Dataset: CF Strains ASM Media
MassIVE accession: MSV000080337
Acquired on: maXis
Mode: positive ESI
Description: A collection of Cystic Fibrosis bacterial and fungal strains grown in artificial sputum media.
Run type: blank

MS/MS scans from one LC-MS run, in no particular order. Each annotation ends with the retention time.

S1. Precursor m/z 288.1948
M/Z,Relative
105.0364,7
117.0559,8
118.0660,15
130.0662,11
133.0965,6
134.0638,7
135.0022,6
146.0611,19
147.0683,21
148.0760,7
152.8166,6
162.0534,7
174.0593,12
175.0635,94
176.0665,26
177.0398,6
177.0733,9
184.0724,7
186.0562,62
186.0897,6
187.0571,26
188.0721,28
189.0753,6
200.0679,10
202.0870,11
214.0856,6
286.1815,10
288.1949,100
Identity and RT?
Composition C18H26NO2+; not identified further. Likely class: Quinolines and derivatives. Confidence 1.00. Retention 10.58 min.
Peak assignments: m/z 118.0660 C8H8N+ loss of C10H18O2 | m/z 130.0662 C9H8N+ loss of C9H18O2 | m/z 146.0611 C9H8NO+ loss of C9H18O | m/z 148.0760 C9H10NO+ loss of C9H16O | m/z 188.0721 C11H10NO2+ loss of C7H16 | m/z 202.0870 C12H12NO2+ loss of C6H14 | m/z 288.1949 precursor

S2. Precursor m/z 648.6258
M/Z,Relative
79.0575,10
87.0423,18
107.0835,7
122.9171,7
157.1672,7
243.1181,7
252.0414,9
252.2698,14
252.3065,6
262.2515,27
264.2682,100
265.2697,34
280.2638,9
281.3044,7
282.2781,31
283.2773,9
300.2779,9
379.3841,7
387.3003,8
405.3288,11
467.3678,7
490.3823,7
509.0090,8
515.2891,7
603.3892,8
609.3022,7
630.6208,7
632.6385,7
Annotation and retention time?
Lipid: Cer 18:1;O2/24:1 (C42H81NO3, [M+H]+). Double-bond positions are not determined. Retention 10.57 min.
Peak assignments: m/z 252.2698 C17H34N+ | m/z 262.2515 C18H32N+ | m/z 264.2682 C18H34N+ | m/z 280.2638 C18H34NO+ | m/z 282.2781 C18H36NO+ | m/z 630.6208 C42H80NO2+ loss of H2O

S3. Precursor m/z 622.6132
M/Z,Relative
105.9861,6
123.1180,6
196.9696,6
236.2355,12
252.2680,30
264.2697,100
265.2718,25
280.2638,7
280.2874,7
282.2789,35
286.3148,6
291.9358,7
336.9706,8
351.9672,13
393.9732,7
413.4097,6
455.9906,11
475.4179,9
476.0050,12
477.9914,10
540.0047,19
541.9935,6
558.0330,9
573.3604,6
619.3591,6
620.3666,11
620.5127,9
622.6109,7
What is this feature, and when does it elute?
Level 3: Cer 18:1;O2/22:0 | C40H79NO3 | [M+H]+. Retention 10.23 min.
Peak assignments: m/z 123.1180 C9H15+ | m/z 236.2355 C16H30N+ | m/z 252.2680 C17H34N+ | m/z 264.2697 C18H34N+ | m/z 280.2638 C18H34NO+ | m/z 282.2789 C18H36NO+ | m/z 622.6109 precursor

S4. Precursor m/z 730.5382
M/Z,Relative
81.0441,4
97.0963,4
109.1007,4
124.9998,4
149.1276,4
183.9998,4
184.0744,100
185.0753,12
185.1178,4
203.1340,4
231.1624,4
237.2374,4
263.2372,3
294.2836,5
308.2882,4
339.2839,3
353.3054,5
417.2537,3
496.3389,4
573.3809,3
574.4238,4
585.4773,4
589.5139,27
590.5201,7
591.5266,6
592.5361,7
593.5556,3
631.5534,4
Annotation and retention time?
Composition C40H77NO8P+; not identified further. Likely class: Glycerophospholipids. Confidence 0.98. Retention 9.86 min.
Peak assignments: m/z 353.3054 C22H41O3+

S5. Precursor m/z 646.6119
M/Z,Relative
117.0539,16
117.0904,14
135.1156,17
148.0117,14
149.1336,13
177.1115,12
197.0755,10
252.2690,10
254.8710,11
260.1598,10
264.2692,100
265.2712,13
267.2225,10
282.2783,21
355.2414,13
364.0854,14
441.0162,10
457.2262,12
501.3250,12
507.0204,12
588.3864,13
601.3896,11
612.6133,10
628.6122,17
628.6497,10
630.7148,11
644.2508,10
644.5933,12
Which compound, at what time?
Fragments are those of a ceramide. Mass fits Cer 18:1;O2/24:2, C42H79NO3, as [M+H]+. Retention 11.27 min.
Peak assignments: m/z 117.0539 C5H9O3+ | m/z 117.0904 C6H13O2+ | m/z 135.1156 C10H15+ | m/z 149.1336 C11H17+ | m/z 252.2690 C17H34N+ | m/z 264.2692 C18H34N+ | m/z 282.2783 C18H36NO+

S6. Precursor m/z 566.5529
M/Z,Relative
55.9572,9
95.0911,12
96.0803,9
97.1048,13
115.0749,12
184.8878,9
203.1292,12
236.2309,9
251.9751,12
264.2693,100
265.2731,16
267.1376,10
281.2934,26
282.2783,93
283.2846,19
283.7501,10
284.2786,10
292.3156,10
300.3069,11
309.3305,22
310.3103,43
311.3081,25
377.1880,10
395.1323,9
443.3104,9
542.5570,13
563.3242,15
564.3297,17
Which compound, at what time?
Head-group and chain ions give ceramide: Cer 18:1;O2/18:0, C36H71NO3, [M+H]+. Retention 11.29 min.
Peak assignments: m/z 96.0803 C6H10N+ | m/z 115.0749 C6H11O2+ | m/z 264.2693 C18H34N+ | m/z 282.2783 C18H36NO+ | m/z 310.3103 C20H40NO+

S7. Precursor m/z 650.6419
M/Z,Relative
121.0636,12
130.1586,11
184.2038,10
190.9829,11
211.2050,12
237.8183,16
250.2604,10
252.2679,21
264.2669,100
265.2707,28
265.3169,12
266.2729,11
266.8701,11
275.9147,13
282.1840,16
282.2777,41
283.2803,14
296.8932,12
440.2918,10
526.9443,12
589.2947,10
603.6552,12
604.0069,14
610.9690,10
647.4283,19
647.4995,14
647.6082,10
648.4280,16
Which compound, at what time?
[M+H]+ of Cer 18:1;O2/24:0, C42H83NO3 (rule-based lipid annotation). Retention 12.68 min.
Peak assignments: m/z 121.0636 C8H9O+ | m/z 130.1586 C8H20N+ | m/z 211.2050 C14H27O+ | m/z 252.2679 C17H34N+ | m/z 264.2669 C18H34N+ | m/z 282.2777 C18H36NO+
